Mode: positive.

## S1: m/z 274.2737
Abundant, over 50%: 274.2735 [C16H36NO2+ precursor] | Low abundance, up to 15%: 70.0653 / 72.0806 / 77.1082 / 88.0756 / 95.0856 [C7H11+] / 105.0697 / 106.0867 / 119.0859 / 126.0079 / 131.0850 / 133.1004 / 149.0958 / 159.1168 / 178.9906 / 243.1703 / 256.2639 [C16H34NO+]
Identity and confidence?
The ion is C16H36NO2+. Class: Fatty Acyls. Eluted at 339 s.

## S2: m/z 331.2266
Abundant, over 50%: 331.2271 [C21H31O3+ precursor] | Less abundant, 15 to 50%: 55.0183 [C3H3O+] / 71.0858 [C5H11+] / 99.0806 [C6H11O+] / 101.0596 [C5H9O2+] / 105.0698 [C8H9+] / 111.0803 [C7H11O+] / 129.0544 [C6H9O3+] / 131.0854 [C10H11+] / 145.1009 [C11H13+] / 157.1013 [C12H13+] / 173.0958 [C12H13O+] / 183.1173 [C14H15+] / 187.1482 [C14H19+] / 201.1277 [C14H17O+] / 203.1421 [C14H19O+] / 257.1896 [C18H25O+] / 271.2062 [C19H27O+] / 281.1897 [C20H25O+] / 299.2006 [C20H27O2+] | Low abundance, up to 15%: 55.0546 [C4H7+] / 69.0702 [C5H9+] / 71.0494 [C4H7O+] / 81.0700 [C6H9+] / 93.0700 [C7H9+] / 95.0855 [C7H11+] / 117.0698 [C9H9+] / 119.0854 [C9H11+] / 141.0699 [C11H9+] / 143.0856 [C11H11+] / 151.1116 [C10H15O+] / 159.0799 [C11H11O+] / 169.1017 [C13H13+] / 187.1117 [C13H15O+] / 239.1800 [C18H23+] / 285.8536
What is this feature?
The ion is C21H31O3+. Eluted at 330 s.

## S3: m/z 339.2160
Abundant, over 50%: 81.0700 [C6H9+] / 109.0648 [C7H9O+] | Less abundant, 15 to 50%: 289.1794 [C18H25O3+] | Low abundance, up to 15%: 55.0546 / 57.0341 [C3H5O+] / 67.0548 [C5H7+] / 79.0543 [C6H7+] / 83.0491 / 93.0696 [C7H9+] / 95.0854 [C7H11+] / 97.0649 / 107.0493 [C7H7O+] / 107.0851 [C8H11+] / 111.0440 [C6H7O2+] / 111.0806 / 119.0857 [C9H11+] / 121.0645 / 123.0440 [C7H7O2+] / 123.0805 [C8H11O+] / 133.1008 [C10H13+] / 135.0800 [C9H11O+] / 135.1167 [C10H15+] / 137.0963 [C9H13O+] / 149.1327 [C11H17+] / 151.0752 [C9H11O2+] / 159.0801 [C11H11O+] / 159.1168 [C12H15+] / 161.0965 [C11H13O+] / 169.1010 / 177.1273 / 179.1062 [C11H15O2+] / 187.1108 / 243.1745 [C17H23O+] / 261.1845 [C17H25O2+] / 271.1698 [C18H23O2+] / 321.2082
What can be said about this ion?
The ion is C19H31O5+. Eluted at 345 s.

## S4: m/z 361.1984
Abundant, over 50%: 361.1982 [C19H30NaO5+ precursor] | Less abundant, 15 to 50%: 237.1096 [C11H18NaO4+] / 275.1614 [C15H24NaO3+] | Low abundance, up to 15%: 51.0730 / 79.0541 [C6H7+] / 88.9092 / 125.0957 [C8H13O+] / 276.1638
Which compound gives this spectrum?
C19H30NaO5+; most likely C19H30O5 as [M+Na]+. No structure assigned. Eluted at 344 s.

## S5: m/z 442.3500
Abundant, over 50%: 85.0285 [C4H5O2+] / 442.3532 [C25H48NO5+ precursor] | Less abundant, 15 to 50%: 60.0812 [C3H10N+] | Low abundance, up to 15%: 69.0703 / 81.0697 / 95.0854 / 144.1018 / 145.0498 [C6H9O4+] / 147.1168 / 239.7757 / 368.4238
Best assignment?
[M+H]+ of CAR 18:1;O, C25H47NO5. Eluted at 366 s.

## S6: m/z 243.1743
Abundant, over 50%: 243.1742 [C17H23O+ precursor] | Less abundant, 15 to 50%: 131.0854 [C10H11+] / 145.1008 [C11H13+] / 159.1172 [C12H15+] / 173.1321 [C13H17+] | Low abundance, up to 15%: 57.0704 [C4H9+] / 67.0548 [C5H7+] / 71.0857 [C5H11+] / 78.0194 / 85.1013 [C6H13+] / 91.0542 [C7H7+] / 117.0695 [C9H9+] / 129.0698 [C10H9+] / 133.1019 [C10H13+] / 169.1017 [C13H13+] / 173.0959 [C12H13O+] / 187.1120 [C13H15O+] / 187.1481 [C14H19+] / 201.1632 [C15H21+] / 225.1638 [C17H21+]
What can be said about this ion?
The ion is C17H23O+. Eluted at 364 s.

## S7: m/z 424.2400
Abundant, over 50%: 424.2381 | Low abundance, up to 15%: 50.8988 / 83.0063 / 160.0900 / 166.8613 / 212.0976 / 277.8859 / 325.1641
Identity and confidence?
Unassigned. Eluted at 279 s.

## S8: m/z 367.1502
Abundant, over 50%: 144.0807 [C10H10N+] / 188.0705 [C11H10NO2+] / 229.0972 [C13H13N2O2+] / 230.0811 [C13H12NO3+] / 247.1075 [C13H15N2O3+] | Less abundant, 15 to 50%: 130.0653 [C9H8N+] / 156.0809 [C11H10N+] / 170.0599 [C11H8NO+] / 184.0757 [C12H10NO+] / 202.0862 [C12H12NO2+] / 205.0973 [C11H13N2O2+] / 258.1121 [C15H16NO3+] / 332.1118 [C17H18NO6+] / 367.1495 [C17H23N2O7+ precursor] | Low abundance, up to 15%: 85.0285 [C4H5O2+] / 132.0808 [C9H10N+] / 146.0599 [C9H8NO+] / 158.0965 [C11H12N+] / 160.0756 [C10H10NO+] / 168.0809 [C12H10N+] / 173.1073 [C11H13N2+] / 182.0603 [C12H8NO+] / 183.0919 [C12H11N2+] / 201.1020 [C12H13N2O+] / 212.0705 / 228.0652 / 231.0848 / 254.0802 [C15H12NO3+] / 276.1227 [C15H18NO4+] / 284.0909 [C16H14NO4+] / 294.1337 [C15H20NO5+] / 296.0914 [C17H14NO4+] / 314.1013 [C17H16NO5+] / 331.1285 [C17H19N2O5+] / 349.1397 [C17H21N2O6+] / 350.1226 [C17H20NO7+]
What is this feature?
C17H23N2O7+ fits the precursor and fragments; [M+H]+ of C17H22N2O7. Structure not assigned. Eluted at 28 s.

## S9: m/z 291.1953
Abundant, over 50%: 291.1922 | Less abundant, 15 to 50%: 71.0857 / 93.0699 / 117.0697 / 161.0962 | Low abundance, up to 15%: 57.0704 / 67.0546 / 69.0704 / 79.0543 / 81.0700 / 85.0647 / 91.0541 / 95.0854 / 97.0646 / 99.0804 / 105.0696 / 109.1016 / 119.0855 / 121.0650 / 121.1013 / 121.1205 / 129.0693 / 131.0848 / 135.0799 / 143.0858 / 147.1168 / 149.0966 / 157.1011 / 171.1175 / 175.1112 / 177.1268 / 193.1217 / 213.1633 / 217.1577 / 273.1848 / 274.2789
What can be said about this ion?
Unknown. Eluted at 330 s.

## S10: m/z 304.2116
Abundant, over 50%: 85.0285 [C4H5O2+] / 304.2113 [C15H30NO5+ precursor] | Less abundant, 15 to 50%: 60.0814 [C3H10N+] / 226.8945 | Low abundance, up to 15%: 99.9665 / 125.0965 [C8H13O+] / 145.0497 [C6H9O4+] / 208.8834 / 214.0563
What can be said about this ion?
Lipid: CAR 8:0;O (C15H29NO5, [M+H]+). Eluted at 173 s.

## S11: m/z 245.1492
Abundant, over 50%: 86.0964 [C5H12N+] / 132.0656 [C5H10NO3+] | Less abundant, 15 to 50%: 70.0654 [C4H8N+] / 84.0811 [C5H10N+] | Low abundance, up to 15%: 60.0811 [C3H10N+] / 68.0499 [C4H6N+] / 86.0602 [C4H8NO+] / 100.0759 [C5H10NO+] / 113.0349 [C4H5N2O2+] / 129.1022 [C6H13N2O+] / 139.8656 / 142.0321 / 154.9421 / 172.9525 / 245.1508 [C11H21N2O4+ precursor]
Best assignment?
C11H21N2O4+; most likely C11H20N2O4 as [M+H]+. No structure assigned. Class: Carboxylic acids and derivatives. Eluted at 27 s.
Candidates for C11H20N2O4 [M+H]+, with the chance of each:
- 0.27 CC(C)CC(N)C(=O)N1CC(O)CC1C(=O)O
- 0.22 isoleucyl-hydroxyproline, CCC(C)C(N)C(=O)N1CC(O)CC1C(=O)O
- 0.51 something else

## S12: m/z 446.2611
Abundant, over 50%: 129.1020 [C6H13N2O+] | Less abundant, 15 to 50%: 84.0809 [C5H10N+] / 201.1232 [C9H17N2O3+] / 218.1500 [C9H20N3O3+] | Low abundance, up to 15%: 86.0966 [C5H12N+] / 107.9016 / 183.1125 [C9H15N2O2+] / 288.0555 / 378.9622
Identity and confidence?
C19H36N5O7+; most likely C19H35N5O7 as [M+H]+. No structure assigned. Class: Polypeptides. Eluted at 29 s.

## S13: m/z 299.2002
Abundant, over 50%: 299.1998 [C20H27O2+ precursor] | Low abundance, up to 15%: 57.0703 [C4H9+] / 81.0700 [C6H9+] / 89.9108 / 119.0857 [C9H11+] / 147.0807 [C10H11O+] / 157.1007 [C12H13+] / 169.1008 [C13H13+] / 183.1163 [C14H15+] / 201.1277 [C14H17O+] / 253.8800 / 265.7135 / 281.1898 [C20H25O+]
Which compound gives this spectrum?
The ion is C20H27O2+. Eluted at 378 s.

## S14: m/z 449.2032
Abundant, over 50%: 70.0655 [C4H8N+] | Less abundant, 15 to 50%: 141.1022 [C7H13N2O+] / 169.0971 [C8H13N2O2+] | Low abundance, up to 15%: 87.8725 / 87.9454 / 107.9012 / 166.0870 [C9H12NO2+] / 188.7709 / 203.8468 / 394.2224
What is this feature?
C21H29N4O7+; most likely C21H28N4O7 as [M+H]+. No structure assigned. Class: Polypeptides. Eluted at 124 s.
Candidates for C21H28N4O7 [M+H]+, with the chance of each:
- 0.15 CC(NC(=O)C1CCCN1)C(=O)NC(CC(=O)O)C(=O)NC(Cc1ccccc1)C(=O)O (in silico)
- 0.09 CC(N)C(=O)N1CCCC1C(=O)NC(CC(=O)O)C(=O)NC(Cc1ccccc1)C(=O)O (in silico)
- 0.76 something else

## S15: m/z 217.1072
Abundant, over 50%: 155.0702 [C8H11O3+] | Less abundant, 15 to 50%: 83.0494 [C5H7O+] / 111.0440 [C6H7O2+] / 173.0812 [C8H13O4+] / 217.1067 [C10H17O5+ precursor] | Low abundance, up to 15%: 55.0548 [C4H7+] / 83.0857 / 85.0647 / 87.0442 / 97.1012 [C7H13+] / 101.0598 [C5H9O2+] / 125.0964 / 127.0755 [C7H11O2+] / 129.0547 / 139.1379 / 156.0729 / 157.0265 / 194.9436 / 199.0975
Identity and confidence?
The ion is C10H17O5+. Eluted at 164 s.

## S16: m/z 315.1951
Abundant, over 50%: 71.0859 [C5H11+] / 99.0804 [C6H11O+] / 199.1111 [C14H15O+] / 217.1223 [C14H17O2+] / 315.1953 [C20H27O3+ precursor] | Less abundant, 15 to 50%: 171.1174 [C13H15+] / 201.0911 [C13H13O2+] / 269.1895 [C19H25O+] / 287.2005 [C19H27O2+] / 297.1848 [C20H25O2+] | Low abundance, up to 15%: 55.0184 [C3H3O+] / 55.0549 [C4H7+] / 67.0548 [C5H7+] / 79.0547 [C6H7+] / 81.0701 [C6H9+] / 91.0544 [C7H7+] / 93.0699 [C7H9+] / 105.0703 [C8H9+] / 108.0775 / 117.0699 [C9H9+] / 119.0854 [C9H11+] / 129.0700 [C10H9+] / 131.0855 [C10H11+] / 143.0853 [C11H11+] / 145.1019 [C11H13+] / 149.0602 [C9H9O2+] / 157.1016 [C12H13+] / 159.0802 [C11H11O+] / 173.0958 [C12H13O+] / 181.1015 [C14H13+] / 183.0797 [C13H11O+] / 185.1329 [C14H17+] / 189.1275 [C13H17O+] / 241.1961 / 265.1941 / 271.1700 [C18H23O2+]
Best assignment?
The ion is C20H27O3+. Eluted at 320 s.

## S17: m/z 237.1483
Abundant, over 50%: 81.0701 [C6H9+] / 95.0490 [C6H7O+] / 95.0854 [C7H11+] / 145.1011 [C11H13+] / 163.1115 [C11H15O+] / 213.9222 / 237.1477 [C14H21O3+ precursor] | Less abundant, 15 to 50%: 55.9349 / 67.0546 [C5H7+] / 109.1013 [C8H13+] / 111.0438 [C6H7O2+] / 121.1011 [C9H13+] / 147.0801 [C10H11O+] / 177.1273 [C12H17O+] / 183.9124 / 187.1119 [C13H15O+] | Low abundance, up to 15%: 55.0548 [C4H7+] / 79.0545 [C6H7+] / 91.0545 [C7H7+] / 93.0697 [C7H9+] / 107.0855 [C8H11+] / 109.0649 [C7H9O+] / 115.0753 [C6H11O2+] / 119.0852 [C9H11+] / 123.0802 [C8H11O+] / 123.1169 [C9H15+] / 131.0857 [C10H11+] / 135.1168 [C10H15+] / 148.1520 / 159.0806 [C11H11O+] / 159.1165 [C12H15+] / 201.9221 / 203.9387 / 205.0857 / 205.1221 [C13H17O2+]
Identity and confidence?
The ion is C14H21O3+. Eluted at 314 s.

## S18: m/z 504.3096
Abundant, over 50%: 62.0604 [C2H8NO+] / 363.2895 [C23H39O3+] | Less abundant, 15 to 50%: 81.0701 [C6H9+] / 93.0703 [C7H9+] / 104.1073 [C5H14NO+] / 184.0732 [C5H15NO4P+] | Low abundance, up to 15%: 55.0550 [C4H7+] / 67.0547 [C5H7+] / 69.0705 [C5H9+] / 79.0547 [C6H7+] / 80.9020 / 88.0392 [C3H6NO2+] / 91.0548 [C7H7+] / 95.0858 [C7H11+] / 107.0857 [C8H11+] / 109.1011 [C8H13+] / 119.0854 [C9H11+] / 121.1017 [C9H13+] / 131.0862 [C10H11+] / 161.1327 [C12H17+] / 185.9466 / 193.7790 / 257.0092 / 364.2954 / 400.8128
What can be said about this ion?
The ion is C25H47NO7P+. Class: Glycerophospholipids. Eluted at 371 s.

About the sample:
Species: Mus musculus
Acquired on: Q Exactive
Study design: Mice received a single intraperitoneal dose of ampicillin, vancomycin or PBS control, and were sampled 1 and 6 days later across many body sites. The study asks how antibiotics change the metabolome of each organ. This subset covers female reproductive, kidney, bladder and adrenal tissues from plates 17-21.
This injection: method: C18 reverse phase, positive ESI, Q Exactive; sex: female; extract: methanol-water (1:1); material: uterus
Dataset: ABX 3D Mouse Plates 17-21
